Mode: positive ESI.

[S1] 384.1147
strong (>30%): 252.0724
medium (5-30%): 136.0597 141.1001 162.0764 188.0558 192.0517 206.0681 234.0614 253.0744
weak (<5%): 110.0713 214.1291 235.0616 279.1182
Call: Putatively S-N6-succinyladenosine (C14H17N5O8, [M+H]+): O=C(O)CC(Nc1ncnc2c1ncn2C1OC(CO)C(O)C1O)C(=O)O. Elutes at 0.6 min.
Peaks:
136.0597 = C4H10NO4+
188.0558 = C8H6N5O+
192.0517 = C7H6N5O2+
206.0681 = C10H10N2O3+•
234.0614 = C9H8N5O3+
252.0724 = C9H10N5O4+ (*n1cnc2c(NC(CC(=O)O)C(=O)O)ncnc21)

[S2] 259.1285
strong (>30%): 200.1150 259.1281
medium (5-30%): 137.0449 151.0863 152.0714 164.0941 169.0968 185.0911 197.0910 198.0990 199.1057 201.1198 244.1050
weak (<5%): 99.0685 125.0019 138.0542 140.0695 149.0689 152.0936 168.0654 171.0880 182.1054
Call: Ion C11H19N2O5+, likely [M+H]+ of C11H18N2O5; structure open. Elutes at 0.3 min.
Peaks:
151.0863 = C8H11N2O+
169.0968 = C8H13N2O2+
185.0911 = C8H13N2O3+
197.0910 = C9H13N2O3+
198.0990 = C9H14N2O3+•
244.1050 = C10H16N2O5+•
259.1281 = precursor
Candidates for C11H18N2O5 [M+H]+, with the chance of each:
CNC1=C(OC)C(=NCC(=O)O)CC(O)(CO)C1 (in silico) 0.13
COC1=C(N(C)CC(=O)O)CC(O)(CO)CC1=N (in silico) 0.03
not listed 0.84

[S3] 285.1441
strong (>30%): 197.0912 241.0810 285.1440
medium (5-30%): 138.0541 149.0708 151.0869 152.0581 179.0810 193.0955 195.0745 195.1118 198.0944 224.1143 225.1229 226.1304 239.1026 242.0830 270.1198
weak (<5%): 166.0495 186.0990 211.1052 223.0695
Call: Level 3: C13H20N2O5 | [M+H]+ | Palythene or isomer | O=C(O)CN=C1CC(O)(CO)CC(NC=CC)=C1OC The isomer CCC=NC1=C(OC)C(=NCC(=O)O)CC(O)(CO)C1 fits about as well. Elutes at 0.4 min.
Peaks:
138.0541 = C7H8NO2+
179.0810 = C9H11N2O2+
195.1118 = C10H15N2O2+
197.0912 = C9H13N2O3+
226.1304 = C11H18N2O3+•
239.1026 = C11H15N2O4+
241.0810 = C10H13N2O5+
270.1198 = C12H18N2O5+•
285.1440 = precursor

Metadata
Source given for the study: food metagenome
Acquired on: maXis
Study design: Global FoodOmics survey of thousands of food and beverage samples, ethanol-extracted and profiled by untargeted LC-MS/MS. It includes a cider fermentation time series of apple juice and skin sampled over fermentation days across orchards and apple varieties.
Sample: method: C18 reverse phase, positive ESI, maXis Impact HD; extract: ethanol-water; material: food
Title: GFOP - Food - Plate1-26;28
Tags: Food, Global FoodOmics, GFOP, Beverage
